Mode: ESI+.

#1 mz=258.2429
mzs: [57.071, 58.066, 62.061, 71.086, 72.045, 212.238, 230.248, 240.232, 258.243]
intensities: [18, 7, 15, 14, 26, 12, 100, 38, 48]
ann: ["C4H9+", "C3H8N+", "C2H8NO+ (loss of C13H24O)", "C5H11+ (loss of C10H21NO2)", "C3H6NO+ (loss of C12H26O)", "C14H30N+ (loss of CH2O2)", "C14H32NO+ (loss of CO)", "C15H30NO+ (loss of H2O)", "C15H32NO2+ (precursor)"]
Annotation: C15H32NO2+; most likely C15H31NO2 as [M+H]+. No structure assigned. Likely class: Carboxylic acids and derivatives. Elutes at 10.0 min.
Possible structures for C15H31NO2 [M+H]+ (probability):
CCCCCCCCCCCCN(C=O)CCO (in silico), p=0.20
not listed, p=0.80

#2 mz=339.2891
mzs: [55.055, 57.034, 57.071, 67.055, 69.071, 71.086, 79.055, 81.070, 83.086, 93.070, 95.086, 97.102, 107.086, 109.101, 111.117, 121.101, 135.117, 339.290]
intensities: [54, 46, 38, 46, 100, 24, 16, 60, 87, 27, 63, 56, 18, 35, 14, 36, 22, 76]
ann: ["C4H7+", "C3H5O+", "C4H9+", "C5H7+", "C5H9+", "C5H11+", "C6H7+", "C6H9+", "C6H11+", "C7H9+", "C7H11+", "C7H13+", "C8H11+", "C8H13+", "C8H15+", "C9H13+", "C10H15+", "C21H39O3+ (precursor)"]
Annotation: The ion is C21H39O3+. Likely class: Glycerolipids. Elutes at 11.6 min.

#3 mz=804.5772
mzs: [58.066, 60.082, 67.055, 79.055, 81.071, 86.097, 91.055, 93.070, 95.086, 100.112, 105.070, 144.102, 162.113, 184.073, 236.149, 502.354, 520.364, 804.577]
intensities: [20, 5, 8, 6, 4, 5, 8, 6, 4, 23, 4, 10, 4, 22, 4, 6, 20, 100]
ann: ["C3H8N+", null, "C5H7+", "C6H7+", "C6H9+", null, "C7H7+", "C7H9+", "C7H11+", "C6H14N+", "C8H9+", "C7H14NO2+", "C7H16NO3+", null, "C10H22NO5+", "C30H48NO5+", "C30H50NO6+", "C50H78NO7+ (precursor)"]
Annotation: DGTS or DGTA betaine lipid; DGTS 40:10; C50H77NO7; [M+H]+. Elutes at 10.5 min.

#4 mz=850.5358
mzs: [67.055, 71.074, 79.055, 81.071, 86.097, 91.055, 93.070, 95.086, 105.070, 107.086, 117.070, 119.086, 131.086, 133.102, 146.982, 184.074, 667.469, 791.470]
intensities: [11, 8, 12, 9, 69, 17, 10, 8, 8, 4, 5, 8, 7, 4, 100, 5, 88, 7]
ann: ["C5H7+", null, "C6H7+", "C6H9+", "C5H12N+", "C7H7+", "C7H9+", "C7H11+", "C8H9+", null, "C9H9+", "C9H11+", "C10H11+", null, "C2H5NaO4P+", null, "C36H69NaO7P+ (loss of C12H9NO)", null]
Annotation: C48H78NNaO8P+; most likely C48H78NO8P as [M+Na]+. No structure assigned. Likely class: Glycerophospholipids. Elutes at 10.8 min.

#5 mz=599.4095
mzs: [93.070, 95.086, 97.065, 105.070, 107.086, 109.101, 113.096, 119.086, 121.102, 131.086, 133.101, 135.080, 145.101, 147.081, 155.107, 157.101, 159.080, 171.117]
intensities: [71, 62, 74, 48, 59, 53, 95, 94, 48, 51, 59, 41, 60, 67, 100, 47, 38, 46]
ann: ["C7H9+", "C7H11+", "C6H9O+", "C8H9+", "C8H11+", "C8H13+", "C7H13O+", "C9H11+", "C9H13+", "C10H11+", "C10H13+", "C9H11O+", "C11H13+", "C10H11O+", "C9H15O2+", "C12H13+", "C11H11O+", "C13H15+"]
Annotation: The ion is C40H55O4+. Likely class: Prenol lipids. Elutes at 10.9 min.

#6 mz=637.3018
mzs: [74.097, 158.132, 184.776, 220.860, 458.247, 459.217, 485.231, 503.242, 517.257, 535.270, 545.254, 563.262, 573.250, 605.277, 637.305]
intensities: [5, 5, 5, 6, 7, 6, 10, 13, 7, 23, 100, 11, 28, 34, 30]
ann: ["C4H12N+", null, null, null, null, null, "C29H31N3O4+•", "C29H33N3O5+•", null, "C30H37N3O6+•", "C31H35N3O6+•", null, "C35H33N4O4+ (loss of C2H8O2)", "C36H37N4O5+ (loss of CH4O)", "C37H41N4O6+ (precursor)"]
Annotation: C37H41N4O6+; most likely C37H40N4O6 as [M+H]+. No structure assigned. Likely class: Tetrapyrroles and derivatives. Elutes at 11.4 min.
Possible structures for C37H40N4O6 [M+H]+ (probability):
C=Cc1c(C)c2cc3nc(c(CC(=O)OC)c4nc(cc5[nH]c(cc1[nH]2)c(C)c5CC)C(C)=C4C(=O)OC)C(=CCC(=O)OC)C3C, p=0.26
C=Cc1c(C)c2cc3nc(c(CCC(=O)OC)c4nc(cc5[nH]c(cc1[nH]2)c(C)c5CC)C(C)=C4C(=O)OC)C(CCC(=O)O)=C3C, p=0.03
not listed, p=0.71

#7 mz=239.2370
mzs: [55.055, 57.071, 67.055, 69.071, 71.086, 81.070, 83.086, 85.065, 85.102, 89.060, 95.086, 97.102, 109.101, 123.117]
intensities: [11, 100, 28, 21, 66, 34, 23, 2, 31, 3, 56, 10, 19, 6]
ann: ["C4H7+ (loss of C12H24O)", "C4H9+ (loss of C12H22O)", "C5H7+ (loss of C11H24O)", "C5H9+ (loss of C11H22O)", "C5H11+ (loss of C11H20O)", "C6H9+ (loss of C10H22O)", "C6H11+ (loss of C10H20O)", null, "C6H13+ (loss of C10H18O)", null, "C7H11+ (loss of C9H20O)", "C7H13+ (loss of C9H18O)", "C8H13+ (loss of C8H18O)", "C9H15+ (loss of C7H16O)"]
Annotation: The ion is C16H31O+. Likely class: Fatty Acyls. Elutes at 10.1 min.

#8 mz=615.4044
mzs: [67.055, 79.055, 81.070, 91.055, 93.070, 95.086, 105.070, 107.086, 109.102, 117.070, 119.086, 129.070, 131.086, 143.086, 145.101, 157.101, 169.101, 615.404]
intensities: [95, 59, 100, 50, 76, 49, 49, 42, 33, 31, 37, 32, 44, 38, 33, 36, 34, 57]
ann: ["C5H7+", "C6H7+", "C6H9+", "C7H7+", "C7H9+", "C7H11+", "C8H9+", "C8H11+", "C8H13+", "C9H9+", "C9H11+", "C10H9+", "C10H11+", "C11H11+", "C11H13+", "C12H13+", "C13H13+", "C40H55O5+ (precursor)"]
Annotation: Ion C40H55O5+; neutral C40H54O5, RDBE 14; structure open. Elutes at 10.4 min.

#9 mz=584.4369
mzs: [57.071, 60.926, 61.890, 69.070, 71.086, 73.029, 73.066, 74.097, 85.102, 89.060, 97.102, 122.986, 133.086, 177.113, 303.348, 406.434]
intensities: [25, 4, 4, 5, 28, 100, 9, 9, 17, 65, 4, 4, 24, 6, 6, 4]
ann: ["C4H9+", null, null, "C5H9+", "C5H11+", "C3H5O2+", "C4H9O+", null, "C6H13+", "C4H9O2+", null, null, "C6H13O3+", "C8H17O4+", null, null]
Annotation: C29H62NO10+; most likely C29H58O10 as [M+NH4]+. No structure assigned. Likely class: Carboxylic acids and derivatives. Elutes at 10.7 min.
Possible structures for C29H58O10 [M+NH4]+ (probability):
CCCCCCCCCCCC1OCC(COCCOCCOCCOCCOCCOCCOCCO)O1, p=0.07
CCCCCCCCCCCCOCCOCCOCCOCCOCCOCCOCCOCCOC=O (in silico), p=0.06
CCCCCCCCCCOCCOCCOCCOCCOCCOCCOCCOCCC(=O)OCC, p=0.04
not listed, p=0.83

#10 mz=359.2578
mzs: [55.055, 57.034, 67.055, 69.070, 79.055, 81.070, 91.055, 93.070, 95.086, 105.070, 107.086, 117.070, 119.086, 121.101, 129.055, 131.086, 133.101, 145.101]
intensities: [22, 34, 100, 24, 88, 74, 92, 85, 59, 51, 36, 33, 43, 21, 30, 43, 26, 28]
ann: ["C4H7+", "C3H5O+", "C5H7+", "C5H9+", "C6H7+", "C6H9+", "C7H7+", "C7H9+", "C7H11+", "C8H9+", "C8H11+", "C9H9+", "C9H11+", "C9H13+", "C6H9O3+", "C10H11+", "C10H13+", "C11H13+"]
Annotation: The ion is C23H35O3+. Elutes at 11.4 min.

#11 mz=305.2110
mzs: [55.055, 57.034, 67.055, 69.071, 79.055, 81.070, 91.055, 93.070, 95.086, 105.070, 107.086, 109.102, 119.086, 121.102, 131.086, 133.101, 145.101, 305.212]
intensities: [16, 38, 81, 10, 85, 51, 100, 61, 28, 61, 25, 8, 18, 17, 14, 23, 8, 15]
ann: ["C4H7+", "C3H5O+", "C5H7+", "C5H9+", "C6H7+", "C6H9+", "C7H7+", "C7H9+", "C7H11+", "C8H9+", "C8H11+ (loss of C11H18O3)", "C8H13+ (loss of C11H16O3)", "C9H11+ (loss of C10H18O3)", "C9H13+ (loss of C10H16O3)", "C10H11+ (loss of C9H18O3)", "C10H13+ (loss of C9H16O3)", "C11H13+ (loss of C8H16O3)", "C19H29O3+ (precursor)"]
Annotation: The ion is C19H29O3+. Elutes at 11.1 min.

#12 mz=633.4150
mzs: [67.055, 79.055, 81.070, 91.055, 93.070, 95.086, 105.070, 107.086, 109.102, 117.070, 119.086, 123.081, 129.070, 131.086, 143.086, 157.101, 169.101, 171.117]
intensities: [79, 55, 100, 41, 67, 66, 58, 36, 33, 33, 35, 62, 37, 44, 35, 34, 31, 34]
ann: ["C5H7+", "C6H7+", "C6H9+", "C7H7+", "C7H9+", "C7H11+", "C8H9+", "C8H11+", "C8H13+", "C9H9+", "C9H11+", "C8H11O+", "C10H9+", "C10H11+", "C11H11+", "C12H13+", "C13H13+", "C13H15+"]
Annotation: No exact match. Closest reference: Fucoxanthin, CC(=O)OC1CC(C)(C)C(=C=CC(C)=CC=CC(C)=CC=CC=C(C)C=CC=C(C)C(=O)CC23OC2(C)CC(O)CC3(C)C)C(C)(O)C1 ([M+H]+ 659.4306), shifted by -26.0157 (-C2H2). Likely C40H56O6, observed as [M+H]+. The link is tentative. Elutes at 10.4 min.

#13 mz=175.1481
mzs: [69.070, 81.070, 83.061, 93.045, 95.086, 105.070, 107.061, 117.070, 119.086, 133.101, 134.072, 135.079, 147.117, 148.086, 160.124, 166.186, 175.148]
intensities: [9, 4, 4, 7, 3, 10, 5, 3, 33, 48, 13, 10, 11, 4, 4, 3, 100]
ann: ["C5H9+ (loss of C8H10)", "C6H9+ (loss of C7H10)", null, null, "C7H11+ (loss of C6H8)", "C8H9+ (loss of C5H10)", null, "C9H9+ (loss of C4H10)", "C9H11+ (loss of C4H8)", "C10H13+ (loss of C3H6)", null, null, "C11H15+ (loss of C2H4)", null, null, null, "C13H19+ (precursor)"]
Annotation: The ion is C13H19+. Elutes at 11.6 min.
Possible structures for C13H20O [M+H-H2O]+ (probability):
2,5,5-trimethyl-1,3,6,7-tetrahydronaphthalen-2-ol, CC1(O)CC=C2C(=CCCC2(C)C)C1, p=0.12
CC1=CC2=CC(O)CC(C)(C)C2CC1 (in silico), p=0.03
not listed, p=0.85

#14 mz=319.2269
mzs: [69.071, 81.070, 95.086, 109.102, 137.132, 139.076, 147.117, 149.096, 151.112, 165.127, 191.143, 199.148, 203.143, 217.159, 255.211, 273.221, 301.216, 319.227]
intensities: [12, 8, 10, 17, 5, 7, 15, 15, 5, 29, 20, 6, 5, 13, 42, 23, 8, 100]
ann: ["C5H9+", "C6H9+", "C7H11+", "C8H13+", "C10H17+ (loss of C10H14O3)", "C8H11O2+ (loss of C12H20O)", "C11H15+ (loss of C9H16O3)", "C10H13O+ (loss of C10H18O2)", "C10H15O+ (loss of C10H16O2)", "C11H17O+ (loss of C9H14O2)", "C13H19O+ (loss of C7H12O2)", "C15H19+ (loss of C5H12O3)", "C14H19O+ (loss of C6H12O2)", "C15H21O+ (loss of C5H10O2)", "C19H27+ (loss of CH2O2 + H2O)", "C19H29O+ (loss of CH2O2)", "C20H29O2+ (loss of H2O)", "C20H31O3+ (precursor)"]
Annotation: C20H31O3+; most likely C20H30O3 as [M+H]+. No structure assigned. Likely class: Prenol lipids. Elutes at 10.0 min.

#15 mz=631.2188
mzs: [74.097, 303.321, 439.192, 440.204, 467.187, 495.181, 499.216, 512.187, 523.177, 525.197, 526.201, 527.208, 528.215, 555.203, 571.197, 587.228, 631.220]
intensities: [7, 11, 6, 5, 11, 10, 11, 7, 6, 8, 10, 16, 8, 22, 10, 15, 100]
ann: ["C4H12N+", null, null, null, null, "C31H27O6+ (loss of C5H4N4O)", null, "C34H26NO4+ (loss of C2H5N3O3)", "C32H27O7+ (loss of C4H4N4)", null, null, null, null, "C34H27N4O4+ (loss of C2H4O3)", null, null, "C36H31N4O7+ (precursor)"]
Annotation: C36H31N4O7+; most likely C36H30N4O7 as [M+H]+. No structure assigned. Elutes at 11.1 min.
Possible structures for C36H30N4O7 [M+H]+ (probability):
C=CC1=C(C(=O)OC)c2cc3[nH]c(cc4nc(c5c6[nH]c(cc1n2)c(C)c6C(=O)C5C(=O)OC)C(C=CC(=O)O)=C4C)c(C)c3C=C, p=0.24
C=CC1=C(C(=O)OC)c2cc3[nH]c(cc4nc(c5c6[nH]c(cc1n2)c(C)c6C(=O)C5C(=O)O)C(C=CC(=O)OC)=C4C)c(C)c3C=C (in silico), p=0.09
C=CC1=C(C)C2=CC3=NC(=C4C5=NC(=C(C)C5=C(O)C4C(=O)OC)C=c4[nH]c(c(CC(=O)O)c4C=C)=CC1=N2)C(C=CC(=O)O)=C3C, p=0.04
not listed, p=0.63

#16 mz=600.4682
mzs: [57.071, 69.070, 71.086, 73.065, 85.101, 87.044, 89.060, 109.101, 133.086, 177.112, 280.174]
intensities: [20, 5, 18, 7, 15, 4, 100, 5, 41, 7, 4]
ann: ["C4H9+", null, "C5H11+", "C4H9O+", "C6H13+", null, "C4H9O2+", null, "C6H13O3+", null, null]
Annotation: Level 2: Polidocanol | C30H62O10 | [M+NH4]+ | CCCCCCCCCCCCOCCOCCOCCOCCOCCOCCOCCOCCOCCO Chain isomers are possible. Class: Organic oxygen compounds > Organooxygen compounds. Elutes at 10.4 min.

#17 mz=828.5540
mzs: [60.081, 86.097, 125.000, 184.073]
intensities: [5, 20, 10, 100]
ann: ["C3H10N+", "C5H12N+", "C2H6O4P+", "C5H15NO4P+"]
Annotation: [M+H]+ of PC 40:9, C48H78NO8P (rule-based lipid annotation). Only the total of carbons and double bonds is known. Elutes at 11.4 min.

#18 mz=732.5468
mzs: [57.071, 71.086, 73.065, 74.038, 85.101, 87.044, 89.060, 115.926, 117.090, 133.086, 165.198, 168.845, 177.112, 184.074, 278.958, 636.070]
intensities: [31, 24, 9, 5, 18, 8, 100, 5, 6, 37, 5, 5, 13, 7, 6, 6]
ann: ["C4H9+", "C5H11+", "C4H9O+", null, "C6H13+", "C4H7O2+", "C4H9O2+", null, "C6H13O2+", "C6H13O3+", null, null, "C8H17O4+", null, null, null]
Annotation: C36H78NO13+; most likely C36H74O13 as [M+NH4]+. No structure assigned. Likely class: Organooxygen compounds. Elutes at 10.4 min.
Possible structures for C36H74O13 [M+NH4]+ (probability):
CCCCCCCCCCCCOCCOCCOCCOCCOCCOCCOCCOCCOCCOCCOCCOCCO, p=0.46
not listed, p=0.54

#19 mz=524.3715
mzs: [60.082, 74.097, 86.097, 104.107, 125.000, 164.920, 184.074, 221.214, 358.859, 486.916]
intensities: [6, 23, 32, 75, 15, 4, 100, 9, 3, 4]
ann: ["C3H10N+", "C4H12N+", "C5H12N+", "C5H14NO+", "C2H6O4P+", null, "C5H15NO4P+", null, null, null]
Annotation: [M+H]+ of LPC 18:0, C26H54NO7P (rule-based lipid annotation). The spectrum gives chain length, not branching or attachment site. Elutes at 10.3 min.

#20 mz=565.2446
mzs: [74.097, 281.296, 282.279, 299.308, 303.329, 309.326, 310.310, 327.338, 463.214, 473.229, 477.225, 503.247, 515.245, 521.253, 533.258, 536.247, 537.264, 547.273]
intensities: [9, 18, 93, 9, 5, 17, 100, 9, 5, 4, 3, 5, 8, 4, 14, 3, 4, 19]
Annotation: Unknown. Elutes at 11.2 min.

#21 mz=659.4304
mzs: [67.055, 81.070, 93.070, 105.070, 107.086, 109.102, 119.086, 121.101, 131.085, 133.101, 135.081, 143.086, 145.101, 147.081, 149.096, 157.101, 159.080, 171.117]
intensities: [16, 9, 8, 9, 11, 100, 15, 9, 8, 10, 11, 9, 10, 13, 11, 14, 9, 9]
ann: ["C5H7+", "C6H9+", "C7H9+", "C8H9+", "C8H11+", "C8H13+", "C9H11+", "C9H13+", "C10H11+", "C10H13+", "C9H11O+", "C11H11+", "C11H13+", "C10H11O+", "C10H13O+", "C12H13+", "C11H11O+", "C13H15+"]
Annotation: Fucoxanthin, C42H58O6, [M+H]+, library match (level 2). SMILES CC(=O)OC1CC(C)(C)C(=C=CC(C)=CC=CC(C)=CC=CC=C(C)C=CC=C(C)C(=O)CC23OC2(C)CC(O)CC3(C)C)C(C)(O)C1 Stereochemistry is not determined. Elutes at 11.0 min.

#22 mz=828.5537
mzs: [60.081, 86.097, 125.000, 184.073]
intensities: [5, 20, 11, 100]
ann: ["C3H10N+", "C5H12N+", "C2H6O4P+", "C5H15NO4P+"]
Annotation: phosphatidylcholine; PC 40:9; C48H78NO8P; [M+H]+. Elutes at 10.8 min.

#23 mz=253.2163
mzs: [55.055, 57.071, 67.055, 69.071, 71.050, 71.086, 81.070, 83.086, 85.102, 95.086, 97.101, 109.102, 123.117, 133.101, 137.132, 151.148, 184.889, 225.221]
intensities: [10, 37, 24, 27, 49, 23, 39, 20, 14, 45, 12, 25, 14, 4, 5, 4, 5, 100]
ann: ["C4H7+ (loss of C12H22O2)", "C4H9+ (loss of C12H20O2)", "C5H7+ (loss of C11H22O2)", "C5H9+ (loss of C11H20O2)", "C4H7O+ (loss of C12H22O)", "C5H11+ (loss of C11H18O2)", "C6H9+ (loss of C10H20O2)", "C6H11+ (loss of C10H18O2)", "C6H13+ (loss of C10H16O2)", "C7H11+ (loss of C9H18O2)", "C7H13+ (loss of C9H16O2)", "C8H13+ (loss of C8H16O2)", "C9H15+ (loss of C7H14O2)", "C10H13+ (loss of C6H16O2)", "C10H17+ (loss of C6H12O2)", "C11H19+ (loss of C5H10O2)", null, "C15H29O+ (loss of CO)"]
Annotation: The ion is C16H29O2+. Likely class: Fatty Acyls. Elutes at 10.3 min.

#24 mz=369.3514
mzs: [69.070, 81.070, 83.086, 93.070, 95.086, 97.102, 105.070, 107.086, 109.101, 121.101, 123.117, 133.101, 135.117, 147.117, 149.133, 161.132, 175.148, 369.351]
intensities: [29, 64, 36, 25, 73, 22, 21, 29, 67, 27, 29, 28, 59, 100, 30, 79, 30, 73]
ann: ["C5H9+", "C6H9+", "C6H11+", "C7H9+", "C7H11+", "C7H13+", "C8H9+", "C8H11+", "C8H13+", "C9H13+", "C9H15+", "C10H13+", "C10H15+", "C11H15+", "C11H17+", "C12H17+", "C13H19+ (loss of C14H26)", "C27H45+ (precursor)"]
Annotation: The ion is C27H45+. Elutes at 10.6 min.
Possible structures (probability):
Cholestan-3-One, CC(C)CCCC(C)C1CCC2C3CCC4CC(=O)CCC4(C)C3CCC12C as [M+H-H2O]+, p=0.18
5-beta-cholestan-3-beta,6-beta-diol, CC(C)CCCC(C)C1CCC2C3CC(O)C4CC(O)CCC4(C)C3CCC12C as [M+H-2H2O]+, p=0.07
5beta-cholestane-3alpha,7alpha-diol, CC(C)CCCC(C)C1CCC2C3C(O)CC4CC(O)CCC4(C)C3CCC12C as [M+H-2H2O]+, p=0.06
5alpha-Hydroxycholesterol, CC(C)CCCC(C)C1CCC2C3CCC4(O)CC(O)CCC4(C)C3CCC12C as [M+H-2H2O]+, p=0.06
CC(C)CCCC(C)C1CCC2C3CCC4CC(O)CC(O)C4(C)C3CCC12C as [M+H-2H2O]+, p=0.05
not listed, p=0.58

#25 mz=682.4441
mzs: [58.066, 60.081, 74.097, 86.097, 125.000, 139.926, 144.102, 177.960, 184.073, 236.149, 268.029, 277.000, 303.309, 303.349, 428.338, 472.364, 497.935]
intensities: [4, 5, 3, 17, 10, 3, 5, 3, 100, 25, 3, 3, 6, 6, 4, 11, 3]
ann: ["C3H8N+", "C3H10N+", null, "C5H12N+", "C2H6O4P+", null, "C7H14NO2+", null, "C5H15NO4P+", "C10H22NO5+", null, null, null, null, "C24H46NO5+", null, null]
Annotation: The ion is C37H65NO8P+. Likely class: Glycerophospholipids. Elutes at 10.7 min.

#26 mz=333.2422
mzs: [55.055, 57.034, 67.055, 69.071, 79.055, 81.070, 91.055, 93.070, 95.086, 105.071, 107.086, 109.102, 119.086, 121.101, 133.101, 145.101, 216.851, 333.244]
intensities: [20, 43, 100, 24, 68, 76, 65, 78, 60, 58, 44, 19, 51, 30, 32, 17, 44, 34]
ann: ["C4H7+", "C3H5O+", "C5H7+", "C5H9+", "C6H7+", "C6H9+", "C7H7+", "C7H9+", "C7H11+", "C8H9+", "C8H11+", "C8H13+", "C9H11+", "C9H13+", "C10H13+", "C11H13+ (loss of C10H20O3)", null, "C21H33O3+ (precursor)"]
Annotation: The ion is C21H33O3+. Elutes at 11.3 min.

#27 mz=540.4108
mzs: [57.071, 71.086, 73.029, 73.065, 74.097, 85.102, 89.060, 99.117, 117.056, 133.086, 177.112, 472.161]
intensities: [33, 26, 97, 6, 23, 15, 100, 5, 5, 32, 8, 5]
ann: ["C4H9+", "C5H11+", "C3H5O2+", "C4H9O+", null, "C6H13+", "C4H9O2+", "C7H15+", null, "C6H13O3+", null, null]
Annotation: The ion is C27H58NO9+. Elutes at 10.7 min.

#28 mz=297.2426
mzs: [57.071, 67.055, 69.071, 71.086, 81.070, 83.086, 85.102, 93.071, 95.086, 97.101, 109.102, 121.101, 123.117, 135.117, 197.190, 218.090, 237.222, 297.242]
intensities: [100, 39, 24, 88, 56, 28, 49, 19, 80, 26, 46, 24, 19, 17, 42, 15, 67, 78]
ann: ["C4H9+", "C5H7+", "C5H9+", "C5H11+", "C6H9+", "C6H11+", "C6H13+", "C7H9+", "C7H11+", "C7H13+", "C8H13+ (loss of C10H20O3)", "C9H13+ (loss of C9H20O3)", "C9H15+ (loss of C9H18O3)", "C10H15+ (loss of C8H18O3)", "C13H25O+ (loss of C5H8O2)", null, "C16H29O+ (loss of C2H4O2)", "C18H33O3+ (precursor)"]
Annotation: The ion is C18H33O3+. Elutes at 10.2 min.

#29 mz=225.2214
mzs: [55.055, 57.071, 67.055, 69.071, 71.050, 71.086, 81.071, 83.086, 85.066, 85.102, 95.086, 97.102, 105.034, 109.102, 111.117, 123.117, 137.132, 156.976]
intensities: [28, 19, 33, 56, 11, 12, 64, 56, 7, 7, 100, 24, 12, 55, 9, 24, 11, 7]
ann: ["C4H7+ (loss of C11H22O)", "C4H9+ (loss of C11H20O)", "C5H7+ (loss of C10H22O)", "C5H9+ (loss of C10H20O)", "C4H7O+ (loss of C11H22)", "C5H11+ (loss of C10H18O)", "C6H9+ (loss of C9H20O)", "C6H11+ (loss of C9H18O)", "C5H9O+ (loss of C10H20)", "C6H13+ (loss of C9H16O)", "C7H11+ (loss of C8H18O)", "C7H13+ (loss of C8H16O)", null, "C8H13+ (loss of C7H16O)", "C8H15+ (loss of C7H14O)", "C9H15+ (loss of C6H14O)", "C10H17+ (loss of C5H12O)", null]
Annotation: The ion is C15H29O+. Elutes at 10.3 min.
Possible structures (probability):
Cyclopentadecanone, O=C1CCCCCCCCCCCCCC1 as [M+H]+, p=0.11
15-hydroxypentadecan-2-one, CC(=O)CCCCCCCCCCCCCO as [M+H-H2O]+, p=0.08
13-hydroxypentadecan-2-one, CCC(O)CCCCCCCCCCC(C)=O as [M+H-H2O]+, p=0.05
not listed, p=0.76

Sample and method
Source given for the study: environmental samples
MS platform: Q Exactive HF
Preparation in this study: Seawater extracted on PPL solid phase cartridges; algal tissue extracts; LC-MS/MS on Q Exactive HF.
Run details: setting: kelp forest site 1; material: algal tissue extract
Data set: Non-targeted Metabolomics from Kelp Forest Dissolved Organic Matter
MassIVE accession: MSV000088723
